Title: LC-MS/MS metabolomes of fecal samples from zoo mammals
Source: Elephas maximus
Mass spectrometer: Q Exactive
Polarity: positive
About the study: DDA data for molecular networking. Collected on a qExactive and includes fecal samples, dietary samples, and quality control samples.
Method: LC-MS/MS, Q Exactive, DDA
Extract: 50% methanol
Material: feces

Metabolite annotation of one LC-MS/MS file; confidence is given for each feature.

add_spectrum(id=1, precursor=245.2215, charge_state="1+", rt_s=195, peaks=[(70.0653,12,"C4H8N+"),(71.0496,2),(81.0700,3),(84.0809,4),(86.0963,2),(95.0857,2),(100.1118,3),(102.0919,3),(107.0489,3),(107.0863,3),(109.1009,2),(125.0964,3),(130.0860,3),(137.0961,3),(149.0124,5),(156.1383,93,"C9H18NO+"),(168.8081,2),(171.1160,3),(186.0091,3),(209.1286,18),(222.9925,3),(227.1407,3),(228.1956,100,"C13H26NO2+"),(237.0586,3),(245.2221,36,"C13H29N2O2+ (precursor)")])
-> Composition C13H29N2O2+; not identified further.

add_spectrum(id=2, precursor=355.2212, charge_state="1+", rt_s=196, peaks=[(70.0651,1),(82.0651,100,"C5H8N+"),(84.0808,93,"C5H10N+"),(85.0840,2),(98.0599,9,"C5H8NO+"),(130.0862,33,"C6H12NO2+"),(208.1329,13,"C12H18NO2+"),(210.1483,6,"C12H20NO2+"),(226.1430,3),(228.1593,7,"C12H22NO3+"),(240.1595,7,"C13H22NO3+"),(274.1802,6,"C17H24NO2+"),(290.1943,6),(291.2062,42,"C17H27N2O2+"),(308.2052,3),(308.8989,3),(309.2166,48,"C17H29N2O3+"),(337.2112,3),(355.2210,34,"C18H31N2O5+ (precursor)")])
-> Tentative composition C18H31N2O5+. This ion alone may not settle the call.

add_spectrum(id=3, precursor=371.2162, charge_state="1+", rt_s=196, peaks=[(71.0855,3),(82.0651,21,"C5H8N+"),(84.0807,93,"C5H10N+"),(86.0964,7,"C5H12N+"),(91.0544,1),(95.0851,1),(101.0597,3),(111.0445,6,"C6H7O2+"),(129.0546,8,"C6H9O3+"),(130.0863,5,"C6H12NO2+"),(147.0651,5,"C6H11O4+"),(147.1133,2),(189.0906,3),(206.1176,1),(224.1272,3),(225.1113,3),(238.1439,2),(262.1797,4,"C16H24NO2+"),(272.1643,4),(289.1906,100,"C17H25N2O2+"),(290.1750,4,"C17H24NO3+"),(307.2010,93,"C17H27N2O3+"),(308.1838,2),(335.1973,4),(353.2063,33,"C18H29N2O5+")])
-> Composition C18H31N2O6+; not identified further.

add_spectrum(id=4, precursor=353.2056, charge_state="1+", rt_s=197, peaks=[(82.0651,29,"C5H8N+"),(84.0808,100,"C5H10N+"),(125.9307,2),(206.1206,3),(234.1481,4),(238.1459,2),(239.8731,2),(251.1285,2),(252.1576,3),(272.1638,4),(278.7184,3),(279.0154,3),(289.1906,94,"C17H25N2O2+"),(291.1568,3),(307.1669,3),(307.2007,73,"C17H27N2O3+"),(353.2032,44,"C18H29N2O5+ (precursor)")])
-> Composition C18H29N2O5+; not identified further. This ion alone may not settle the call. Possibly an in-source product of 3.

add_spectrum(id=5, precursor=275.0902, charge_state="1+", rt_s=201, peaks=[(103.0542,1,"C8H7+"),(107.0491,31,"C7H7O+"),(121.0647,1,"C8H9O+"),(130.0863,1),(139.0389,100,"C7H7O3+"),(145.0648,3,"C10H9O+"),(149.0597,26,"C9H9O2+"),(161.0596,1,"C10H9O2+"),(163.0389,1,"C9H7O3+"),(163.0751,1,"C10H11O2+"),(169.0490,3,"C8H9O4+"),(172.1123,1),(173.0596,1,"C11H9O2+"),(181.0490,1),(191.0701,14,"C11H11O3+"),(208.0547,3),(229.1334,1),(233.0803,2),(252.0443,7),(257.1284,1),(275.0935,3,"C15H15O5+ (precursor)")])
-> Formula C15H14O5, ion [M+H]+. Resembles Afzelechin (Oc1ccc(C2Oc3cc(O)cc(O)c3CC2O)cc1) but not peak for peak; possibly an isomer. Class: Phenylpropanoids and polyketides > Flavonoids.

add_spectrum(id=6, precursor=192.0649, charge_state="1+", rt_s=202, peaks=[(105.9629,12),(106.9658,1),(107.9598,9),(110.0088,2),(128.0192,13),(133.0646,1),(146.0300,2),(146.0599,100,"C9H8NO+"),(149.9524,4),(151.0008,2),(151.9494,3),(167.9631,3),(167.9774,1),(169.9599,2),(174.0548,9,"C10H8NO2+"),(192.0651,2,"C10H10NO3+ (precursor)")])
-> Likely formula C10H9NO3 ([M+H]+, ion C10H10NO3+). Likely class: Indoles and derivatives.
Possible structures for C10H9NO3 [M+H]+ (probability): 5-hydroxyindole-3-acetic acid, O=C(O)Cc1c[nH]c2ccc(O)cc12 0.21; (2-oxo-2,3-dihydro-1H-indol-3-yl)acetic acid, O=C(O)CC1C(O)=Nc2ccccc21 0.09; other 0.70

add_spectrum(id=7, precursor=335.1266, charge_state="1+", rt_s=205, peaks=[(81.0696,3),(84.0810,5),(107.0490,6,"C7H7O+"),(135.0232,9),(153.0337,7),(154.0496,34),(178.0504,6),(179.0491,4),(179.7820,4),(187.0549,15),(191.0496,19),(194.0811,7),(196.0602,15),(201.0705,4),(225.0698,100),(229.1017,16,"C18H13+"),(243.0816,23),(243.1159,4),(247.1118,84,"C18H15O+"),(255.1172,6,"C20H15+"),(261.0916,69,"C18H13O2+"),(261.1257,12),(273.1273,62,"C20H17O+"),(288.1641,6),(291.1381,43,"C20H19O2+"),(299.1004,4),(310.8553,4),(317.1160,8,"C21H17O3+"),(328.3128,4)])
-> The ion is best explained as C21H19O4+.

add_spectrum(id=8, precursor=245.1375, charge_state="1+", rt_s=206, peaks=[(67.0543,4),(69.0701,9,"C5H9+"),(79.0543,13,"C6H7+"),(81.0698,17,"C6H9+"),(83.0853,3),(86.0965,3),(89.0234,5,"C3H5O3+"),(93.0700,18,"C7H9+"),(95.0856,12,"C7H11+"),(99.0441,4),(107.0490,5,"C7H7O+"),(107.0856,9,"C8H11+"),(111.1166,20,"C8H15+"),(119.0857,14,"C9H11+"),(121.0650,4,"C8H9O+"),(121.1012,100,"C9H13+"),(125.0599,11,"C7H9O2+"),(131.0855,6,"C10H11+"),(135.1170,35,"C10H15+"),(139.0755,5,"C8H11O2+"),(139.1118,70,"C9H15O+"),(145.1011,19,"C11H13+"),(149.0121,9),(149.0966,4,"C10H13O+"),(163.1119,61,"C11H15O+"),(167.1071,3),(170.1175,16),(171.1197,4),(173.0962,3),(181.1226,24,"C11H17O2+"),(185.1177,11,"C10H17O3+"),(191.1066,4),(209.1171,3),(222.9930,5),(227.1275,35,"C12H19O4+"),(245.1378,82,"C12H21O5+ (precursor)")])
-> Likely formula C12H20O5 ([M+H]+, ion C12H21O5+).
Possible structures for C12H20O5 [M+H]+ (probability): Pandangolide 1a, CC1CCCCCC(O)C(=O)C(O)CC(=O)O1 0.09; 6-[5-(carboxymethyl)oxolan-2-yl]hexanoic acid, O=C(O)CCCCCC1CCC(CC(=O)O)O1 0.05; O=C(O)CCCCCCCC1OC(=O)CC1O 0.03; other 0.83

add_spectrum(id=9, precursor=318.2264, charge_state="1+", rt_s=207, peaks=[(81.0698,6,"C6H9+"),(83.0491,3,"C5H7O+"),(84.0808,3,"C5H10N+"),(86.0965,2),(95.0856,2),(100.0757,6,"C5H10NO+"),(101.0597,6,"C5H9O2+"),(105.0701,2),(107.0486,1),(108.0182,1),(112.0760,12,"C6H10NO+"),(121.1011,2),(130.0863,13,"C6H12NO2+"),(147.1167,2),(165.1270,3,"C11H17O+"),(182.1541,2),(199.1321,3,"C11H19O3+"),(200.1643,5,"C11H22NO2+"),(254.2106,3,"C15H28NO2+"),(264.1957,18,"C16H26NO2+"),(272.2212,3,"C15H30NO3+"),(279.8264,1),(282.2068,3,"C16H28NO3+"),(300.2166,59,"C16H30NO4+"),(318.2273,100,"C16H32NO5+ (precursor)")])
-> Likely formula C16H31NO5 ([M+H]+, ion C16H32NO5+).

add_spectrum(id=10, precursor=402.3313, charge_state="1+", rt_s=207, peaks=[(72.0808,39,"C4H10N+"),(100.0756,5,"C5H10NO+"),(101.0709,1),(112.1121,1),(171.1490,2),(295.2378,2),(296.2216,14),(313.2475,3),(314.2320,100,"C17H32NO4+"),(331.2584,19,"C17H35N2O4+"),(367.2947,3),(384.3194,1),(385.3054,63,"C21H41N2O4+"),(402.3320,39,"C21H44N3O4+ (precursor)")])
-> Likely formula C21H43N3O4 ([M+H]+, ion C21H44N3O4+).
Possible structures for C21H43N3O4 [M+H]+ (probability): NCCCCNCCCNC(=O)CC(O)CCCCCCCCCCC(=O)O (in silico) 0.07; NCCCNCCCCNC(=O)CC(O)CCCCCCCCCCC(=O)O (in silico) 0.04; other 0.89

add_spectrum(id=11, precursor=386.3364, charge_state="1+", rt_s=209, peaks=[(72.0808,34,"C4H10N+"),(84.0810,2),(86.0963,11,"C5H12N+"),(103.1232,1),(140.1433,5,"C9H18N+"),(231.0536,13),(249.0656,6),(279.2428,5),(280.2272,2),(297.2545,1),(305.1745,1),(315.2641,35,"C17H35N2O3+"),(341.0655,4),(369.3109,100,"C21H41N2O3+"),(370.3154,1),(386.3378,18,"C21H44N3O3+ (precursor)")])
-> Likely formula C21H43N3O3 ([M+H]+, ion C21H44N3O3+). Likely class: Fatty Acyls.
Possible structures for C21H43N3O3 [M+H]+ (probability): NCCCCNCCCCCNC(=O)CCCCCCCCCCC(=O)O (in silico) 0.16; other 0.84

add_spectrum(id=12, precursor=235.1069, charge_state="1+", rt_s=212, peaks=[(147.0915,5,"C9H11N2+"),(161.1072,1),(173.0706,1),(189.1021,12,"C11H13N2O+"),(191.0812,46,"C10H11N2O2+"),(207.1125,1),(217.0969,82,"C12H13N2O2+"),(235.1074,100,"C12H15N2O3+ (precursor)")])
-> Composition C12H15N2O3+; not identified further.
